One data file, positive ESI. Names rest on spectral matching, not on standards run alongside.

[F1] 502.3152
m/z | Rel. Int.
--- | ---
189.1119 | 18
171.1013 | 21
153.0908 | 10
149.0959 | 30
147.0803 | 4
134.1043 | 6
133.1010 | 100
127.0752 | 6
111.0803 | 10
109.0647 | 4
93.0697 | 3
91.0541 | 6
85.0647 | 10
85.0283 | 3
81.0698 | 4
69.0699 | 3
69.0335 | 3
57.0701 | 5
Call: [M+NH4]+ of C29H40O6; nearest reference CCCc1ccc(C2OC(C(O)CO)C3OC(c4ccc(CCC)cc4)OC(CCC)C3O2)cc1, or a close isomer. Belongs to Benzenoids > Benzene and substituted derivatives. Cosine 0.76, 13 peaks. Retention time: 458 s.
Peak assignments: 85.0647: C5H9O+ | 91.0541: C7H7+ | 109.0647: C7H9O+ | 133.1010: C10H13+ | 147.0803: C10H11O+ | 149.0959: C10H13O+ | 153.0908: C9H13O2+ | 171.1013: C9H15O3+ | 189.1119: C9H17O4+

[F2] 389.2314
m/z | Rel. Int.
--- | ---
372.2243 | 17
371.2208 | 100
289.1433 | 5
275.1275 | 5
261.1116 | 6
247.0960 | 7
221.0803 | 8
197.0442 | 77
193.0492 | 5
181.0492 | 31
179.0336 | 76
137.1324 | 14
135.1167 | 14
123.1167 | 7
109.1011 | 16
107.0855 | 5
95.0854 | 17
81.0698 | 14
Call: Ion formula C23H33O5+; adduct and structure open. Estimated probability 0.99. Retention time: 459 s.
Peak assignments: 81.0698: C6H9+ | 95.0854: C7H11+ | 107.0855: C8H11+ | 109.1011: C8H13+ | 123.1167: C9H15+ | 135.1167: C10H15+ | 137.1324: C10H17+ | 179.0336: C9H7O4+ | 181.0492: C9H9O4+ | 193.0492: C10H9O4+ | 197.0442: C9H9O5+ | 221.0803: C12H13O4+ | 247.0960: C14H15O4+ | 261.1116: C15H17O4+ | 275.1275: C16H19O4+ | 289.1433: C17H21O4+ | 371.2208: C23H31O4+ (loss of H2O)

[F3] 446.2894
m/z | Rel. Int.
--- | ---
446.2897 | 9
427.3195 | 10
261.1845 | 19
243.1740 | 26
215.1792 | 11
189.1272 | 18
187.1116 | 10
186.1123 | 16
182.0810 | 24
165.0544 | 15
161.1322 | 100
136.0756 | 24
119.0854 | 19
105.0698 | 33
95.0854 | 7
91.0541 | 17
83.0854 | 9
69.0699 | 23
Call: Ion formula C26H40NO5+; adduct and structure open. Estimated probability 0.99. Retention time: 461 s.
Peak assignments: 69.0699: C5H9+ | 83.0854: C6H11+ | 91.0541: C7H7+ | 95.0854: C7H11+ | 105.0698: C8H9+ | 119.0854: C9H11+ | 136.0756: C8H10NO+ | 161.1322: C12H17+ | 165.0544: C9H9O3+ | 182.0810: C9H12NO3+ | 186.1123: C9H16NO3+ | 187.1116: C13H15O+ | 189.1272: C13H17O+ | 215.1792: C16H23+ | 243.1740: C17H23O+ | 261.1845: C17H25O2+ | 446.2897: precursor

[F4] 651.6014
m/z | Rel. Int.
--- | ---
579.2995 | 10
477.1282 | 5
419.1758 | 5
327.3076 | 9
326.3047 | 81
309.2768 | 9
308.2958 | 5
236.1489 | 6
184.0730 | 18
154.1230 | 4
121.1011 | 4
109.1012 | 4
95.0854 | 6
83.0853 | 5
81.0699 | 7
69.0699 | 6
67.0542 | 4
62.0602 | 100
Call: Ion formula C40H79N2O4+; adduct and structure open. Class: Organonitrogen compounds. Estimated probability 1.00. Retention time: 461 s.
Peak assignments: 62.0602: C2H8NO+ | 67.0542: C5H7+ | 69.0699: C5H9+ | 81.0699: C6H9+ | 83.0853: C6H11+ | 95.0854: C7H11+ | 109.1012: C8H13+ | 184.0730: C9H12O4+• | 326.3047: C20H40NO2+

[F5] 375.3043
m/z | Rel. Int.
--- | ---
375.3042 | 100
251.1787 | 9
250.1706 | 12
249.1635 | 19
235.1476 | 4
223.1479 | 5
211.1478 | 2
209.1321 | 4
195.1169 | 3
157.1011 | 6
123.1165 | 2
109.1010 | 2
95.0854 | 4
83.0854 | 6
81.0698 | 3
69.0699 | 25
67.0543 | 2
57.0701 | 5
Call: Ion formula C28H39+; adduct and structure open. Estimated probability 1.00. Retention time: 462 s.
Peak assignments: 57.0701: C4H9+ | 67.0543: C5H7+ | 69.0699: C5H9+ | 81.0698: C6H9+ | 83.0854: C6H11+ | 95.0854: C7H11+ | 109.1010: C8H13+ | 123.1165: C9H15+ | 157.1011: C12H13+ | 195.1169: C15H15+ | 209.1321: C16H17+ | 211.1478: C16H19+ | 223.1479: C17H19+ | 235.1476: C18H19+ | 249.1635: C19H21+ | 250.1706: C19H22+• | 251.1787: C19H23+ | 375.3042: precursor

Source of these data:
Sample origin: Alternaria
Instrument: Q Exactive
Run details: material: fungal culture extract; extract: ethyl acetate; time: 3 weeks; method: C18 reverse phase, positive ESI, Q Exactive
Project: Chemical and Genetic Fungal Diversity
